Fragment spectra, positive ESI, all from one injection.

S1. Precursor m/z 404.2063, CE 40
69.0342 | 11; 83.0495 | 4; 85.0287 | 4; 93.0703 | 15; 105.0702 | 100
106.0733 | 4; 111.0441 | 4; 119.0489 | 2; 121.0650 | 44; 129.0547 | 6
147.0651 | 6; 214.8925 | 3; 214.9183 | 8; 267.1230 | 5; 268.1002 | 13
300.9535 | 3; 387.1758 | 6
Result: Ion formula C22H30NO6+; adduct and structure open. Retention 381 s.
Peaks:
- 69.0342: C4H5O+
- 85.0287: C4H5O2+
- 93.0703: C7H9+
- 105.0702: C8H9+
- 121.0650: C8H9O+
- 129.0547: C6H9O3+
- 147.0651: C6H11O4+
- 267.1230: C14H19O5+

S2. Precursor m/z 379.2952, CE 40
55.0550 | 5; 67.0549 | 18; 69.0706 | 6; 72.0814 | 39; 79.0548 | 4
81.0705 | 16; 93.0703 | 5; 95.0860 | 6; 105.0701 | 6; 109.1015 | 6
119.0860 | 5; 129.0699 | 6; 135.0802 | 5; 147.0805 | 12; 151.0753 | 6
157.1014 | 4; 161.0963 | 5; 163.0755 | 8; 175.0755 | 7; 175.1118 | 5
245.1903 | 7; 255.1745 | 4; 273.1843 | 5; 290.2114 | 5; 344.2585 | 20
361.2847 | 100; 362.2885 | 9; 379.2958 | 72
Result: C22H39N2O3+; most likely C22H38N2O3 as [M+H]+. No structure assigned. Retention 382 s.
Peaks:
- 55.0550: C4H7+
- 67.0549: C5H7+
- 69.0706: C5H9+
- 72.0814: C4H10N+
- 79.0548: C6H7+
- 81.0705: C6H9+
- 93.0703: C7H9+
- 95.0860: C7H11+
- 105.0701: C8H9+
- 109.1015: C8H13+
- 119.0860: C9H11+
- 129.0699: C10H9+
- 135.0802: C9H11O+
- 147.0805: C10H11O+
- 151.0753: C9H11O2+
- 157.1014: C12H13+
- 161.0963: C11H13O+
- 163.0755: C10H11O2+
- 175.0755: C11H11O2+
- 175.1118: C12H15O+
- 245.1903: C17H25O+
- 290.2114: C18H28NO2+
- 344.2585: C22H34NO2+
- 361.2847: C22H37N2O2+
- 379.2958: C22H39N2O3+ precursor

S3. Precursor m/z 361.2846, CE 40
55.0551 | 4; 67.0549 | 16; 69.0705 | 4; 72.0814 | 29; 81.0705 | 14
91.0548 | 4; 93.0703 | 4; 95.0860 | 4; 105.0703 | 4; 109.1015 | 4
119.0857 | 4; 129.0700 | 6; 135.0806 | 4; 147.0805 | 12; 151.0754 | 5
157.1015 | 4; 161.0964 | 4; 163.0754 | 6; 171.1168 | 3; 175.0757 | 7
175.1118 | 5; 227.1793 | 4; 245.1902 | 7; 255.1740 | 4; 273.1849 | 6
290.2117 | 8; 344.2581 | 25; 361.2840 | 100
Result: Best ion formula, uncertain: C22H37N2O2+. Retention 382 s.
Peaks:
- 55.0551: C4H7+
- 67.0549: C5H7+
- 69.0705: C5H9+
- 72.0814: C4H10N+
- 81.0705: C6H9+
- 91.0548: C7H7+
- 93.0703: C7H9+
- 95.0860: C7H11+
- 105.0703: C8H9+
- 109.1015: C8H13+
- 119.0857: C9H11+
- 129.0700: C10H9+
- 135.0806: C9H11O+
- 147.0805: C10H11O+
- 151.0754: C9H11O2+
- 157.1015: C12H13+
- 161.0964: C11H13O+
- 163.0754: C10H11O2+
- 171.1168: C13H15+
- 175.0757: C11H11O2+
- 175.1118: C12H15O+
- 227.1793: C17H23+
- 245.1902: C17H25O+
- 273.1849: C18H25O2+
- 290.2117: C18H28NO2+
- 344.2581: C22H34NO2+
- 361.2840: C22H37N2O2+ precursor

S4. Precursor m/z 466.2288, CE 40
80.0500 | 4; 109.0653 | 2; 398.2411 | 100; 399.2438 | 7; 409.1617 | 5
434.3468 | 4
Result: Unassigned. Retention 383 s.

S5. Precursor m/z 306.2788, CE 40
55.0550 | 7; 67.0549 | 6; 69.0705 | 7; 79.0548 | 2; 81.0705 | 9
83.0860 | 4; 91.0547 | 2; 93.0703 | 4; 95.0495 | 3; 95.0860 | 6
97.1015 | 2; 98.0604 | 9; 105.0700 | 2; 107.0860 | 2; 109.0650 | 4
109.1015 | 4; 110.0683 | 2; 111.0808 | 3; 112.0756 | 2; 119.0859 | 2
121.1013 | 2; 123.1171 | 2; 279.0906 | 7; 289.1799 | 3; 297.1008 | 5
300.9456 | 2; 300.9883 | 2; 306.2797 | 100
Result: Ion formula C20H36NO+; adduct and structure open. Retention 385 s.
Peaks:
- 55.0550: C4H7+
- 67.0549: C5H7+
- 69.0705: C5H9+
- 79.0548: C6H7+
- 81.0705: C6H9+
- 83.0860: C6H11+
- 91.0547: C7H7+
- 93.0703: C7H9+
- 95.0495: C6H7O+
- 95.0860: C7H11+
- 97.1015: C7H13+
- 98.0604: C5H8NO+
- 105.0700: C8H9+
- 107.0860: C8H11+
- 109.0650: C7H9O+
- 109.1015: C8H13+
- 111.0808: C7H11O+
- 112.0756: C6H10NO+
- 119.0859: C9H11+
- 121.1013: C9H13+
- 123.1171: C9H15+
- 306.2797: C20H36NO+ precursor
Candidates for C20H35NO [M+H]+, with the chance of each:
- 2-[(8Z,11Z)-heptadeca-8,11-dienyl]-4,5-dihydro-1,3-oxazole, CCCCCC=CCC=CCCCCCCCC1=NCCO1 (30%)
- none of these (70%)

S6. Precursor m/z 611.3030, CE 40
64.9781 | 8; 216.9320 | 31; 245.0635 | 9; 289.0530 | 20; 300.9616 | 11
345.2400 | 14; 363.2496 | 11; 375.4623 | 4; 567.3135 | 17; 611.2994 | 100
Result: No confident match or formula. Retention 388 s.

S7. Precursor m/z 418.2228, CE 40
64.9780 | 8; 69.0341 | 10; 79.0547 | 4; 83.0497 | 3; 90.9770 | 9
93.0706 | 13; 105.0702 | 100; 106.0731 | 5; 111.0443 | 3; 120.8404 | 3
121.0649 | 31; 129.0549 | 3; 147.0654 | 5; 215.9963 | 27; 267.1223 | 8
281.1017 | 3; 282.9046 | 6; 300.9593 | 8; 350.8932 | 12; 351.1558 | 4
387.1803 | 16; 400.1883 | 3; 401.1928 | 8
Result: Ion C22H29N5NaO2+; neutral C22H29N5O2, RDBE 11; structure open. Retention 388 s.
Peaks:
- 69.0341: C4H5O+
- 93.0706: C7H9+
- 105.0702: C8H9+
- 121.0649: C8H9O+
- 147.0654: C5H8N4Na+
- 267.1223: C13H16N4NaO+
- 387.1803: C21H24N4NaO2+

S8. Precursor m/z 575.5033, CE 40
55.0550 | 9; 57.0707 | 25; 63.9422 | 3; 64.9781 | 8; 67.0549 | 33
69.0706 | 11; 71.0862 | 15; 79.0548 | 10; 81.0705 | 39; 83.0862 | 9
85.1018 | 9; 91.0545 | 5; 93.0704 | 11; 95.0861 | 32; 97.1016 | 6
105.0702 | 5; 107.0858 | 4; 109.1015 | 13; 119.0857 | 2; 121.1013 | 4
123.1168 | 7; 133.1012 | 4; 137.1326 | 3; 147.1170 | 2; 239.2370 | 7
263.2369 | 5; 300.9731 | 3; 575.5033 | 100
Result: C37H67O4+; most likely C37H68O5 as [M+H-H2O]+. No structure assigned. Retention 388 s.
Peaks:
- 55.0550: C4H7+
- 57.0707: C4H9+
- 67.0549: C5H7+
- 69.0706: C5H9+
- 71.0862: C5H11+
- 79.0548: C6H7+
- 81.0705: C6H9+
- 83.0862: C6H11+
- 85.1018: C6H13+
- 91.0545: C7H7+
- 93.0704: C7H9+
- 95.0861: C7H11+
- 97.1016: C7H13+
- 105.0702: C8H9+
- 107.0858: C8H11+
- 109.1015: C8H13+
- 119.0857: C9H11+
- 121.1013: C9H13+
- 123.1168: C9H15+
- 133.1012: C10H13+
- 137.1326: C10H17+
- 147.1170: C11H15+
- 239.2370: C16H31O+
- 263.2369: C18H31O+
- 575.5033: C37H67O4+ precursor

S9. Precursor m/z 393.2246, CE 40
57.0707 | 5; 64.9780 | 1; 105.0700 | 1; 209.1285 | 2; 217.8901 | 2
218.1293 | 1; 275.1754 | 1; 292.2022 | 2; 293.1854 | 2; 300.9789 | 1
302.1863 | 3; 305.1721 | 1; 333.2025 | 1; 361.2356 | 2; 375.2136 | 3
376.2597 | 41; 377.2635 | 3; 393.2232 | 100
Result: Unassigned. Retention 388 s.

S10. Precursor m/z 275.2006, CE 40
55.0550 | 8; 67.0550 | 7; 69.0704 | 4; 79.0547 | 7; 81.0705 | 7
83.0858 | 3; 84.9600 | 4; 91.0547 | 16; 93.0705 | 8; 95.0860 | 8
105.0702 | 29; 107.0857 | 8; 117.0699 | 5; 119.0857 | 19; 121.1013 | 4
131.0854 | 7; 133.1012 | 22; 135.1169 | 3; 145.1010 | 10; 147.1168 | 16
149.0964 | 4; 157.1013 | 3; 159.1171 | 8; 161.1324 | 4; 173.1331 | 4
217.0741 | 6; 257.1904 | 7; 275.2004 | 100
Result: Ion formula C18H27O2+; adduct and structure open. Retention 388 s.
Peaks:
- 55.0550: C4H7+
- 67.0550: C5H7+
- 69.0704: C5H9+
- 79.0547: C6H7+
- 81.0705: C6H9+
- 83.0858: C6H11+
- 91.0547: C7H7+
- 93.0705: C7H9+
- 95.0860: C7H11+
- 105.0702: C8H9+
- 107.0857: C8H11+
- 117.0699: C9H9+
- 119.0857: C9H11+
- 121.1013: C9H13+
- 131.0854: C10H11+
- 133.1012: C10H13+
- 135.1169: C10H15+
- 145.1010: C11H13+
- 147.1168: C11H15+
- 149.0964: C10H13O+
- 157.1013: C12H13+
- 159.1171: C12H15+
- 161.1324: C12H17+
- 173.1331: C13H17+
- 257.1904: C18H25O+
- 275.2004: C18H27O2+ precursor

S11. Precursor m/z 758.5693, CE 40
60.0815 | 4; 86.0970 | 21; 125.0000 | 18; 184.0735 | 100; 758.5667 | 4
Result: PC 34:2, C42H80NO8P, [M+H]+; phosphatidylcholine by its class-specific fragments. Sum composition; the individual chains are not resolved. Retention 389 s.
Peaks:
- 86.0970: C5H12N+
- 125.0000: C2H6O4P+
- 184.0735: C5H15NO4P+
- 758.5667: C42H81NO8P+ precursor

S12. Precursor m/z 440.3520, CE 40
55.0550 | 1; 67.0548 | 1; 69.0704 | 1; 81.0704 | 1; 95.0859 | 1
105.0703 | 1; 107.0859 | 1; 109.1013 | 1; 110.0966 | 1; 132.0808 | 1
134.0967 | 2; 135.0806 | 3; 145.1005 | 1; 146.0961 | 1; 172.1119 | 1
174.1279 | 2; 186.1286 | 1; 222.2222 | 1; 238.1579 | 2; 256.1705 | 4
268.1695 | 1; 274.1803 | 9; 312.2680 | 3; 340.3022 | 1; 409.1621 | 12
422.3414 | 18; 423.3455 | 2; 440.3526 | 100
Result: Ion formula C29H46NO2+; adduct and structure open. Another ion of the same compound would help confirm this. Retention 389 s.
Peaks:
- 55.0550: C4H7+
- 67.0548: C5H7+
- 69.0704: C5H9+
- 81.0704: C6H9+
- 95.0859: C7H11+
- 105.0703: C8H9+
- 107.0859: C8H11+
- 109.1013: C8H13+
- 110.0966: C7H12N+
- 132.0808: C9H10N+
- 134.0967: C9H12N+
- 135.0806: C9H11O+
- 146.0961: C10H12N+
- 172.1119: C12H14N+
- 174.1279: C12H16N+
- 186.1286: C13H16N+
- 222.2222: C15H28N+
- 256.1705: C17H22NO+
- 268.1695: C18H22NO+
- 274.1803: C17H24NO2+
- 312.2680: C22H34N+
- 340.3022: C24H38N+
- 422.3414: C29H44NO+
- 440.3526: C29H46NO2+ precursor

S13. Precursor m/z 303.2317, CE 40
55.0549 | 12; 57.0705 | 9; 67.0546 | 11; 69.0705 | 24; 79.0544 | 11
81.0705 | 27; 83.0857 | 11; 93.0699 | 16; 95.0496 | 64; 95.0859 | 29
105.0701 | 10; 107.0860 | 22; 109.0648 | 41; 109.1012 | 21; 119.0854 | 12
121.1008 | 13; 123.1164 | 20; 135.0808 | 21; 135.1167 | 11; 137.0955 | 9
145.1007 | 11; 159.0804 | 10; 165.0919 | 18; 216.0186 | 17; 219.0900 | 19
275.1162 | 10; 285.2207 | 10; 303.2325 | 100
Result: Ion formula C20H31O2+; adduct and structure open. Retention 391 s.
Peaks:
- 55.0549: C4H7+
- 57.0705: C4H9+
- 67.0546: C5H7+
- 69.0705: C5H9+
- 79.0544: C6H7+
- 81.0705: C6H9+
- 83.0857: C6H11+
- 93.0699: C7H9+
- 95.0496: C6H7O+
- 95.0859: C7H11+
- 105.0701: C8H9+
- 107.0860: C8H11+
- 109.0648: C7H9O+
- 109.1012: C8H13+
- 119.0854: C9H11+
- 121.1008: C9H13+
- 123.1164: C9H15+
- 135.0808: C9H11O+
- 135.1167: C10H15+
- 145.1007: C11H13+
- 159.0804: C11H11O+
- 165.0919: C10H13O2+
- 303.2325: C20H31O2+ precursor

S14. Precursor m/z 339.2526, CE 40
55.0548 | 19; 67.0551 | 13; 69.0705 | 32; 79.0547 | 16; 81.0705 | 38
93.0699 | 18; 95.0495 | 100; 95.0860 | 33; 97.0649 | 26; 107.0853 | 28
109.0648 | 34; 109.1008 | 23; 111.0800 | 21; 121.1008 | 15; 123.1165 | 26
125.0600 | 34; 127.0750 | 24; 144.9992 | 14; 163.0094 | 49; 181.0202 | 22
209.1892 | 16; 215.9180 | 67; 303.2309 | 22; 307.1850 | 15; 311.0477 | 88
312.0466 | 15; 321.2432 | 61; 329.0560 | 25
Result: Ion formula C20H35O4+; adduct and structure open. Retention 391 s.
Peaks:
- 55.0548: C4H7+
- 67.0551: C5H7+
- 69.0705: C5H9+
- 79.0547: C6H7+
- 81.0705: C6H9+
- 93.0699: C7H9+
- 95.0495: C6H7O+
- 95.0860: C7H11+
- 97.0649: C6H9O+
- 107.0853: C8H11+
- 109.0648: C7H9O+
- 109.1008: C8H13+
- 111.0800: C7H11O+
- 121.1008: C9H13+
- 123.1165: C9H15+
- 125.0600: C7H9O2+
- 127.0750: C7H11O2+
- 321.2432: C20H33O3+

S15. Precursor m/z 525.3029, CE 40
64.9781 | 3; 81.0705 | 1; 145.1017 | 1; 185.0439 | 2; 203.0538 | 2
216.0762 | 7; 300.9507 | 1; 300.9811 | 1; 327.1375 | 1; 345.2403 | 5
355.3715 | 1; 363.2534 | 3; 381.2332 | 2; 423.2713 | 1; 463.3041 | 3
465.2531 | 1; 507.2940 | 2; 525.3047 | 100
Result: C26H46NaO9+; most likely C26H46O9 as [M+Na]+. No structure assigned. Retention 392 s.
Peaks:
- 81.0705: C6H9+
- 145.1017: C11H13+
- 203.0538: C6H12NaO6+
- 345.2403: C20H34NaO3+
- 363.2534: C22H35O4+
- 423.2713: C22H40NaO6+
- 463.3041: C25H44NaO6+
- 507.2940: C26H44NaO8+
- 525.3047: C26H46NaO9+ precursor

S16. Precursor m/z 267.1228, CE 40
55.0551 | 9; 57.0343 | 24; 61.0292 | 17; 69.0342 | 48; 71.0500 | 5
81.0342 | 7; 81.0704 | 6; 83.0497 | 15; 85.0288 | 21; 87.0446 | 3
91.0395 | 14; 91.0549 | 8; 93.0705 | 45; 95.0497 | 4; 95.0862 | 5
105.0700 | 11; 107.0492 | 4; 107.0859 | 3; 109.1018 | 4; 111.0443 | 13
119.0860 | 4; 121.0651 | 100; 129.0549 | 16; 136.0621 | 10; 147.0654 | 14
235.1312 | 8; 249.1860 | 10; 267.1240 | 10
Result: Ion formula C14H19O5+; adduct and structure open. Retention 392 s.
Peaks:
- 55.0551: C4H7+
- 57.0343: C3H5O+
- 61.0292: C2H5O2+
- 69.0342: C4H5O+
- 71.0500: C4H7O+
- 81.0342: C5H5O+
- 81.0704: C6H9+
- 83.0497: C5H7O+
- 85.0288: C4H5O2+
- 91.0395: C3H7O3+
- 91.0549: C7H7+
- 93.0705: C7H9+
- 95.0862: C7H11+
- 105.0700: C8H9+
- 107.0492: C7H7O+
- 111.0443: C6H7O2+
- 121.0651: C8H9O+
- 129.0549: C6H9O3+
- 147.0654: C6H11O4+
- 267.1240: C14H19O5+ precursor
Candidates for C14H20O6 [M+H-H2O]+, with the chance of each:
- Cc1ccc(C2OC(CO)C(O)C(C(O)CO)O2)cc1 (6%)
- Cc1ccc(C2OCC(O)C(C(O)C(O)CO)O2)cc1 (6%)
- none of these (88%)

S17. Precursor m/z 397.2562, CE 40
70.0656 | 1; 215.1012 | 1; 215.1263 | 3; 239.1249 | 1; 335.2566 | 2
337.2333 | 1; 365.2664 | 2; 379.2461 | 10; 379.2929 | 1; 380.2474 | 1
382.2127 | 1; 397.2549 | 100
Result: C20H38NaO6+; most likely C20H38O6 as [M+Na]+. No structure assigned. Retention 393 s.
Peaks:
- 215.1263: C9H20NaO4+
- 239.1249: C11H20NaO4+
- 335.2566: C19H36NaO3+
- 379.2461: C20H36NaO5+
- 397.2549: C20H38NaO6+ precursor

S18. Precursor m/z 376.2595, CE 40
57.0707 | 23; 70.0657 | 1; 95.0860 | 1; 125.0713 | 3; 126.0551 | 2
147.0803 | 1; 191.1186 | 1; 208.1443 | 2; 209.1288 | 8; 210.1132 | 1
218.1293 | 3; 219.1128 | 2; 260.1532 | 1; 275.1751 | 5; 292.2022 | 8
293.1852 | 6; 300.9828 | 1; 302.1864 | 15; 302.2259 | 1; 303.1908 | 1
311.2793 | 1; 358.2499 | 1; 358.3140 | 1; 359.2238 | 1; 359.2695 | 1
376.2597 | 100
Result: Ion formula C21H34N3O3+; adduct and structure open. Retention 393 s.
Peaks:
- 57.0707: C4H9+
- 70.0657: C4H8N+
- 125.0713: C6H9N2O+
- 126.0551: C6H8NO2+
- 208.1443: C11H18N3O+
- 209.1288: C11H17N2O2+
- 210.1132: C11H16NO3+
- 218.1293: C12H16N3O+
- 219.1128: C12H15N2O2+
- 275.1751: C16H23N2O2+
- 292.2022: C16H26N3O2+
- 302.1864: C17H24N3O2+
- 358.2499: C21H32N3O2+
- 376.2597: C21H34N3O3+ precursor

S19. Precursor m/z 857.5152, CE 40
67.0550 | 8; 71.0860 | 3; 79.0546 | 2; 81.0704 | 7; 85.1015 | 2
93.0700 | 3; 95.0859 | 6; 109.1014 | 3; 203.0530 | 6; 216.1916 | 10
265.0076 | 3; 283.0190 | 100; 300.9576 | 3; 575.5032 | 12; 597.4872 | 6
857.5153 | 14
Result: C43H79NaO13P+; most likely C43H79O13P as [M+Na]+. No structure assigned. Retention 394 s.
Peaks:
- 67.0550: C5H7+
- 81.0704: C6H9+
- 95.0859: C7H11+
- 203.0530: C6H12NaO6+
- 283.0190: C6H13NaO9P+
- 857.5153: C43H79NaO13P+ precursor

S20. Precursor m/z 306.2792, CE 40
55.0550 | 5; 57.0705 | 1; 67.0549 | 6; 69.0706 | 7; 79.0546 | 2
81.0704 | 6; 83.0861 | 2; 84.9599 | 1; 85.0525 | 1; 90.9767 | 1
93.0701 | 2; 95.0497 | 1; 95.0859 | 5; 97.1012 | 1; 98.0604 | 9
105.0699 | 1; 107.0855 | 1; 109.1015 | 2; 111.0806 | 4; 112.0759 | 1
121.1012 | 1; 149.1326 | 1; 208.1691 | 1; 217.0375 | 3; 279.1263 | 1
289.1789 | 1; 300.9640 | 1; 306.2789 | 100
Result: C20H36NO+; most likely C20H35NO as [M+H]+. No structure assigned. Retention 396 s.
Peaks:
- 55.0550: C4H7+
- 57.0705: C4H9+
- 67.0549: C5H7+
- 69.0706: C5H9+
- 79.0546: C6H7+
- 81.0704: C6H9+
- 83.0861: C6H11+
- 93.0701: C7H9+
- 95.0497: C6H7O+
- 95.0859: C7H11+
- 97.1012: C7H13+
- 98.0604: C5H8NO+
- 105.0699: C8H9+
- 107.0855: C8H11+
- 109.1015: C8H13+
- 111.0806: C7H11O+
- 112.0759: C6H10NO+
- 121.1012: C9H13+
- 149.1326: C11H17+
- 306.2789: C20H36NO+ precursor
Candidates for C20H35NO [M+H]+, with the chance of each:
- 2-[(8Z,11Z)-heptadeca-8,11-dienyl]-4,5-dihydro-1,3-oxazole, CCCCCC=CCC=CCCCCCCCC1=NCCO1 (30%)
- none of these (70%)

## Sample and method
Sample origin: Triticum aestivum
Mass spectrometer: Thermo Q Exactive HF-X Orbitrap
Run details: strain: Zhengmai 7698; extract: 80% methanol; method: positive polarity, C18; material: grain; chromatography: Reversed phase; Thermo Hypersil GOLD C18 (100 x 2.1mm, 1.9um); sample source: wheat grains
Study: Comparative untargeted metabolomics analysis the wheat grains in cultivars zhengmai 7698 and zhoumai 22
